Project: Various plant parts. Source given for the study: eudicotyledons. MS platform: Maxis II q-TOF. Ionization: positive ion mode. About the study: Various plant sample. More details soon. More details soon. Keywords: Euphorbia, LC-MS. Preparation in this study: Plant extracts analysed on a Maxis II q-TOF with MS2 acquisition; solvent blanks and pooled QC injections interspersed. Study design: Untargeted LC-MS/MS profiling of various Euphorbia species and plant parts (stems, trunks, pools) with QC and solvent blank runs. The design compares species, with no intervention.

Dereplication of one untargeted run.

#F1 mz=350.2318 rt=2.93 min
297.1835  100 C20H25O2+
333.2042  67 C20H29O4+
315.1951  51 C20H27O3+
298.1869  20
287.2012  10 C19H27O2+
316.1933  7
334.2102  7
269.1872  7
315.2447  5
177.0540  5 C10H9O3+
98.9843  4
167.0731  4
291.1908  4
151.0742  3
Assignment: Ion C20H32NO4+, likely [M+NH4]+ of C20H28O4; structure open. (p = 0.96)

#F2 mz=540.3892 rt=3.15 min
505.3527  100 C30H49O6+
471.3459  80
523.3617  74 C30H51O7+
207.1748  59 C14H23O+
147.1168  47
175.1472  38
173.1320  38 C13H17+
297.2209  35
159.1160  34 C12H15+
209.1166  33 C12H17O3+
489.3545  33
123.1170  31
191.1069  30 C12H15O2+
145.1016  29 C11H13+
161.1331  29
189.1281  29 C13H17O+
121.1012  28
109.1009  28 C8H13+
453.3428  27 C26H47NO5+•
540.3879  25 C30H54NO7+ precursor
107.0858  23 C8H11+
165.1260  23
331.2226  23
315.2300  23
163.1130  22
95.0848  20 C7H11+
487.3458  20
207.1360  19
Assignment: The ion is C30H54NO7+. (p = 0.98)

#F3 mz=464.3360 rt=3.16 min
429.2997  100 C27H41O4+
447.3113  79 C27H43O5+
430.3042  30
411.2876  26 C27H39O3+
207.1755  24
448.3110  23
383.2946  15 C26H39O2+
428.2944  15 C27H40O4+•
464.3416  15 C27H46NO5+ precursor
393.2785  15 C27H37O2+
189.1643  12 C14H21+
401.3060  11 C26H41O3+
163.1118  11 C11H15O+
184.0707  9
365.2809  9
173.1324  8 C13H17+
179.1066  8 C11H15O2+
109.1010  8 C8H13+
181.0846  7
446.2968  7
247.2082  7
175.1479  7
427.2994  7
163.1481  6
121.1022  6
412.2930  6
427.2876  6
273.1826  6
Assignment: Ion C27H46NO5+, likely [M+NH4]+ of C27H42O5; structure open. (p = 0.94)

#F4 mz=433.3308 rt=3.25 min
415.3211  100 C27H43O3+
397.3095  47 C27H41O2+
433.3330  33 C27H45O4+ precursor
379.2957  26
416.3253  26
175.1492  25
161.1348  14
369.3191  14
121.1015  12
189.1639  10 C14H21+
387.3256  10 C26H43O2+
397.2751  9
147.1152  8
399.2473  7
149.1307  7
398.3100  7
399.2884  7 C26H39O3+
123.1152  7
191.1041  7
163.1487  7
95.0861  6 C7H11+
417.2972  6
201.1642  6 C15H21+
165.1304  6
414.3012  6
243.1713  5
159.1203  5
191.1423  5 C13H19O+
Assignment: The ion is C27H45O4+. Another ion of the same compound would help confirm this. (p = 0.96)

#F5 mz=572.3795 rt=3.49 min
175.1479  100
105.0692  64 C8H9+
107.0849  63 C8H11+
121.1023  56
119.0854  56 C9H11+
133.1024  54
159.1160  51 C12H15+
81.0698  51 C6H9+
572.3745  49 C30H54NO9+ precursor
95.0859  48 C7H11+
93.0680  46
109.1008  44 C8H13+
131.0860  42 C10H11+
173.1332  38 C13H17+
135.1175  38
161.1333  36
147.1131  33
145.0999  31
157.1006  30 C12H13+
125.0949  30
187.1496  28
143.0874  28
117.0702  27 C9H9+
538.3708  26
177.1637  26 C13H21+
91.0545  25 C7H7+
185.1317  25 C14H17+
171.1173  24 C13H15+
Assignment: The ion is C30H54NO9+. (p = 0.91)

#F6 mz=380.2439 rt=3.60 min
345.2056  100 C21H29O4+
207.0651  26 C11H11O4+
313.1789  19 C20H25O3+
175.0386  16 C10H7O3+
285.1831  13
346.2085  13
221.0804  12 C12H13O4+
317.2094  11 C20H29O3+
137.1314  9
327.1941  7 C21H27O3+
189.0544  5 C11H9O3+
209.0801  3
161.0588  3
295.1673  3
Assignment: The ion is C21H34NO5+. (p = 0.96)

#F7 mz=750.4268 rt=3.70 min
229.1420  100
385.1934  31
109.1007  23 C8H13+
750.4294  22 C42H53FN9O3+ precursor
395.2447  21
386.1923  18
227.1273  18
273.1836  18
423.2708  17 C28H36FO2+
383.2442  15
269.1740  14 C8H22FN6O3+
191.1060  13
503.3389  11
173.1147  11
137.0951  11
133.1026  11
135.0783  10
387.2148  10 C19H27N6O3+
519.3242  10
155.1052  10
131.0847  10 C10H11+
239.1812  9 C15H24FO+
147.1175  8
241.1412  8
119.0841  8
504.3376  8
502.3219  8
109.0624  8
Assignment: Level 4: C42H52FN9O3 | [M+H]+.

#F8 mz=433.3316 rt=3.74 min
119.0857  100 C9H11+
415.3191  88 C27H43O3+
397.3102  46 C27H41O2+
135.0808  45 C9H11O+
415.2116  44
416.2172  37
120.0889  31
281.1382  24
433.3285  20 C27H45O4+ precursor
416.3246  19
161.1345  17
121.1025  16
175.1466  14
279.1947  12 C17H27O3+
379.2986  11 C27H39O+
147.1159  11
369.3181  11
387.3268  10 C26H43O2+
136.0828  8
282.1408  8
417.2945  8
179.1455  8
398.3127  7
165.1306  7
399.2880  7 C26H39O3+
189.1629  7 C14H21+
173.1313  6
123.1153  5
Assignment: The ion is C27H45O4+. (p = 0.99).
Candidates for C27H44O4 [M+H]+, with the chance of each: CC(CCC(=O)O)C1CCC2(C)C3CCC4C(C)(C)C(O)CCC4(C)C3C(=O)CC12C, p=0.13; something else, p=0.87

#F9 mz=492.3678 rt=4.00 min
457.3318  100 C29H45O4+
475.3411  72 C29H47O5+
439.3250  43
492.3709  24 C29H50NO5+ precursor
458.3350  20
421.3126  16
207.1376  12 C13H19O2+
147.1163  9
297.2220  9
191.1443  9
476.3436  9
474.3546  9
193.1223  7 C12H17O2+
165.1262  7
173.1322  7 C13H17+
199.1308  6
440.3109  6
429.3000  6 C27H41O4+
175.1447  6
247.2020  5
181.1227  5 C11H17O2+
411.3264  5 C28H43O2+
149.1318  5
421.3547  5
121.1018  5
439.2803  5
473.3688  5
151.1158  4
Assignment: The ion is C29H50NO5+. (p = 0.95)

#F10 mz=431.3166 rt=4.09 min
431.3168  100 C27H43O4+ precursor
413.3031  67 C27H41O3+
247.2052  29 C17H27O+
395.2966  25 C27H39O2+
415.3197  24
414.3107  22 C27H42O3+•
229.1943  21 C17H25+
173.1368  14
415.2776  11
121.1003  10
207.1734  10 C14H23O+
135.0812  9 C9H11O+
135.1159  9
147.1195  8
209.1286  8
95.0868  7
129.0575  7
377.2815  7
107.0853  7 C8H11+
183.1004  6
149.1348  6
207.1357  6
111.0805  6 C7H11O+
415.2053  6
414.3443  6
378.2831  6
133.0992  5
248.2062  5
Assignment: The ion is C27H43O4+. (p = 0.93)

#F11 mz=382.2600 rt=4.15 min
347.2215  100 C21H31O4+
315.1948  57 C20H27O3+
209.0798  51 C11H13O4+
177.0553  43 C10H9O3+
287.1988  30
163.0762  13 C10H11O2+
269.1900  12 C19H25O+
149.0623  9
316.1961  9
223.0969  8 C12H15O4+
329.2096  7 C21H29O3+
137.1308  7
329.2449  7
210.0797  7
365.2353  6
125.1320  6 C9H17+
211.0983  6
297.1874  6
191.0693  6 C11H11O3+
348.2181  5 C20H30NO4+
319.2257  5 C20H31O3+
288.2066  5
287.2370  4 C20H31O+
167.0662  4
162.1379  3
191.1109  3
Assignment: Ion C21H36NO5+, likely [M+NH4]+ of C21H32O5; structure open. (p = 0.97)

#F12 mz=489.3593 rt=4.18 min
489.3594  100 C30H49O5+ precursor
472.3522  61 C30H48O4+•
455.3452  34
471.3446  32 C30H47O4+
457.3306  32 C29H45O4+
439.3242  23
453.3377  22 C30H45O3+
473.3264  22 C29H45O5+
471.3056  19
473.3532  18
251.1642  17 C15H23O3+
109.1026  14
470.3312  8
453.3004  8
473.2911  8
454.3489  7
437.3066  7 C29H41O3+
455.2780  7
413.3017  7
163.1127  7
304.2407  6 C20H32O2+•
189.1274  6 C13H17O+
329.2435  6
121.1000  6
437.3421  6
203.1821  6
329.2122  5 C21H29O3+
440.3230  5
Assignment: The ion is C30H49O5+. (p = 0.95)

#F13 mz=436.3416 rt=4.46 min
419.3142  100 C26H43O4+
383.2942  97 C26H39O2+
401.3064  55 C26H41O3+
267.1565  25
420.3189  22
193.1238  20
384.2973  14
191.1772  13
109.1004  10 C8H13+
383.3366  10
147.1167  10
402.3063  10
171.1008  9 C9H15O3+
165.1245  5
419.3733  5
161.1308  4
135.1175  4
83.0517  4
145.1015  4 C11H13+
189.1601  4
123.1164  4
163.1127  4
109.0628  4
107.0873  4
399.3157  4
149.1292  4
211.1366  4
229.1471  4
Assignment: The ion is C26H46NO4+. (p = 0.98)

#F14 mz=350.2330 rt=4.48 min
315.1948  100 C20H27O3+
333.2043  29 C20H29O4+
137.1323  17 C10H17+
316.1979  17
191.0702  10 C11H11O3+
177.0540  5 C10H9O3+
297.1860  4 C20H25O2+
195.0618  4
334.2115  4
332.1953  4
Assignment: Ion C20H32NO4+, likely [M+NH4]+ of C20H28O4; structure open. (p = 0.93)

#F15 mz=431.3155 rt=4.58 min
413.3032  100 C27H41O3+
431.3175  98 C27H43O4+ precursor
247.2044  41 C17H27O+
395.2930  29 C27H39O2+
414.3105  26 C27H42O3+•
229.1964  24
415.2770  14
397.2636  14
415.3215  13
119.0843  12
107.0860  12 C8H11+
219.2159  12
413.2670  11
187.1473  11 C14H19+
377.2865  10
121.0987  10
396.2892  8
412.2905  8
161.1326  7
191.1423  6 C13H19O+
85.0642  6 C5H9O+
203.1827  5
109.0993  5
149.1300  5
249.1824  5
230.2012  5
173.1330  5 C13H17+
397.3081  5
Assignment: The ion is C27H43O4+. (p = 1.00)

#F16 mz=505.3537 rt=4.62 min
488.3502  100 C30H48O5+•
473.3258  49 C29H45O5+
471.3466  46
489.3545  44
505.3520  39 C30H49O6+ precursor
453.3363  28
487.3402  27 C30H47O5+
469.3310  22 C30H45O4+
207.1752  21 C14H23O+
455.3527  15
470.3337  14
109.1013  14 C8H13+
437.3414  14
189.1633  13 C14H21+
474.3279  10
451.3188  9 C30H43O3+
135.1175  9
451.2863  8
455.3138  8 C29H43O4+
121.1005  8
435.3288  7
452.3285  7
470.3000  7
245.1522  7 C16H21O2+
161.1321  6
181.1216  6 C11H17O2+
454.3428  6
413.3111  5
Assignment: Best ion formula, uncertain: C30H49O6+. (p = 0.66)

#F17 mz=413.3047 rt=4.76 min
413.3058  100 C27H41O3+ precursor
395.2956  24 C27H39O2+
207.1747  21 C14H23O+
377.2828  5 C27H37O+
396.2934  5
309.2213  4 C22H29O+
147.1185  4
159.1177  4 C12H15+
175.1478  4
205.1207  4
145.1049  3
208.1767  3
189.1668  3
273.1862  3 C18H25O2+
310.2294  3 C22H30O+•
173.1324  3 C13H17+
359.2696  3
184.0729  3
187.1495  3
217.1608  3
353.2462  3 C24H33O2+
198.1363  3
205.1565  3
95.0827  3
199.1497  3
243.1793  3
161.1310  2
213.1692  2
Assignment: The ion is C27H41O3+. (p = 0.95)

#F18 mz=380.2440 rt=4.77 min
317.2106  100 C20H29O3+
363.2170  82 C21H31O5+
331.1902  76 C20H27O4+
345.2061  75 C21H29O4+
313.1792  63 C20H25O3+
285.1844  26 C19H25O2+
327.1941  16 C21H27O3+
295.1680  15 C20H23O2+
207.0646  14 C11H11O4+
364.2168  13
346.2102  12
318.2111  10
314.1826  9
231.1012  9
299.2000  7 C20H27O2+
303.1953  7 C19H27O3+
123.1195  6
332.1948  6
189.0538  6 C11H9O3+
109.1019  5 C8H13+
137.1334  5 C10H17+
267.1732  5 C19H23O+
177.0602  5
257.1908  5 C18H25O+
161.0575  5
161.1317  4
221.0802  4
139.0374  4
Assignment: Ion C21H34NO5+, likely [M+NH4]+ of C21H30O5; structure open. (p = 0.99)

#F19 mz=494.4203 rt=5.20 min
459.3829  100 C30H51O3+
441.3708  46 C30H49O2+
460.3873  22
423.3627  17 C30H47O+
442.3750  10
477.3927  8 C30H53O4+
458.3726  6
424.3643  4
233.1902  4
251.2000  4
Assignment: Ion C30H56NO4+, likely [M+NH4]+ of C30H52O4; structure open. (p = 0.99)

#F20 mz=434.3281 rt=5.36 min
399.2892  100 C26H39O3+
417.2989  79 C26H41O4+
381.2771  24 C26H37O2+
400.2917  16
418.3072  10 C26H42O4+•
189.1617  7
416.3264  7
371.2962  6 C25H39O2+
415.3141  5
382.2783  5
398.3093  4
187.1503  4
215.1793  4
363.2644  4
175.1491  4
111.0832  4
147.1163  4
125.0945  3
163.1492  3
149.1318  3
371.3362  3
397.3090  3
Assignment: Ion C26H44NO4+, likely [M+NH4]+ of C26H40O4; structure open. (p = 0.94).
Candidates for C26H40O4 [M+NH4]+, with the chance of each: CC=C1C(=O)C2C(CCC3(C)C(C(C)CCC(=O)O)CCC23)C2(C)CCC(O)CC12, p=0.11; CC1(C)C(=O)CCC2(C)C1CCC1(C)C2CCC2C(C(=O)CCC(=O)O)CCC21C (in silico), p=0.03; something else, p=0.86
